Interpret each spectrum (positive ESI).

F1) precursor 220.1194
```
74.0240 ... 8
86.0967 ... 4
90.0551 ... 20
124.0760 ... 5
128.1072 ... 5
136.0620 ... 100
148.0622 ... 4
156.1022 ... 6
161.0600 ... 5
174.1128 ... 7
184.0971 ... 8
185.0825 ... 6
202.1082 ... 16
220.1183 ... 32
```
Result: [M+H]+ of C10H13N5O: Zeatin, CC(=CCNc1nc[nH]c2ncnc1-2)CO. Class: Imidazopyrimidines. Observed at 7.5 min.
Structure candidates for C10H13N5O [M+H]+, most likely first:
  Zeatin, CC(=CCNc1nc[nH]c2ncnc1-2)CO 0.90
  none of these 0.10
Assigned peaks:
  m/z 220.1183 C10H14N5O+ precursor
  m/z 202.1082 C10H12N5+ (H2O lost)
  m/z 185.0825 C10H9N4+ (H2O + NH3 lost)
  m/z 136.0620 C5H6N5+ protonated adenine
  m/z 124.0760 C7H10NO+ (C3H4N4 lost)

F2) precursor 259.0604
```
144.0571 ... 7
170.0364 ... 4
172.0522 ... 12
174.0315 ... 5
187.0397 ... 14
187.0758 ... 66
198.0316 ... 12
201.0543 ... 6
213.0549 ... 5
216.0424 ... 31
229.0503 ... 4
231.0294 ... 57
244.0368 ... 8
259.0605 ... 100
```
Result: Composition C14H11O5+; not identified further. Observed at 7.4 min.
Assigned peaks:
  m/z 259.0605 C14H11O5+ precursor
  m/z 244.0368 C13H8O5+•
  m/z 231.0294 C12H7O5+ (C2H4 lost)
  m/z 229.0503 C13H9O4+ (CH2O lost)
  m/z 216.0424 C12H8O4+•
  m/z 213.0549 C13H9O3+ (CH2O2 lost)
  m/z 201.0543 C12H9O3+ (C2H2O2 lost)
  m/z 187.0758 C12H11O2+ (C2O3 lost)
  m/z 187.0397 C11H7O3+ (C3H4O2 lost)
  m/z 172.0522 C11H8O2+•
  m/z 144.0571 C10H8O+•

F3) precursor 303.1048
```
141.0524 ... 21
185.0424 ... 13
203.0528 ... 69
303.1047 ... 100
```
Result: Ion C11H20NaO8+, likely [M+Na]+ of C11H20O8; structure open. Class: Fatty Acyls. Observed at 7.3 min.
Assigned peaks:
  m/z 303.1047 C11H20NaO8+ precursor
  m/z 203.0528 C6H12NaO6+ (C5H8O2 lost)
  m/z 185.0424 C6H10NaO5+ (C5H10O3 lost)
  m/z 141.0524 C5H10NaO3+ (C6H10O5 lost)

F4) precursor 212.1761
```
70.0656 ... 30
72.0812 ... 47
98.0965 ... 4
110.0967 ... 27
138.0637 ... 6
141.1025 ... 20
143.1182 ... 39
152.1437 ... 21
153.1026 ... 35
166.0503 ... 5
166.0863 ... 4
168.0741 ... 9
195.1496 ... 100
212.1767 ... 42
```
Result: Ion C11H22N3O+, likely [M+H]+ of C11H21N3O; structure open. Observed at 7.4 min.
Assigned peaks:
  m/z 212.1767 C11H22N3O+ precursor
  m/z 195.1496 C11H19N2O+ (NH3 lost)
  m/z 153.1026 C8H13N2O+ (C3H9N lost)
  m/z 152.1437 C10H18N+ (CH4N2O lost)
  m/z 143.1182 C7H15N2O+ (C4H7N lost)
  m/z 141.1025 C7H13N2O+ (C4H9N lost)
  m/z 110.0967 C7H12N+ (C4H10N2O lost)
  m/z 72.0812 C4H10N+ (C7H12N2O lost)
  m/z 70.0656 C4H8N+ (C7H14N2O lost)

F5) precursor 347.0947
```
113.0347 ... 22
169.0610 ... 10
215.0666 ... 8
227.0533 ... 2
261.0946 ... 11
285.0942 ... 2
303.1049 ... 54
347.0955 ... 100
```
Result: Ion C12H20NaO10+, likely [M+Na]+ of C12H20O10; structure open. Observed at 7.3 min.
Assigned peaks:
  m/z 347.0955 C12H20NaO10+ precursor
  m/z 303.1049 C11H20NaO8+ (CO2 lost)
  m/z 285.0942 C11H18NaO7+ (CH2O3 lost)
  m/z 261.0946 C9H18NaO7+ (C3H2O3 lost)
  m/z 227.0533 C8H12NaO6+ (C4H8O4 lost)

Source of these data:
Source given for the study: Solanum lycopersicum
Instrument: Q Exactive
Material: soil
Method: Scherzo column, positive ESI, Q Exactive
Extract: methanol-water (1:1)
Data set: Tomato Endophyte Positive Mode
Tags: Tomato, Endophyte
MassIVE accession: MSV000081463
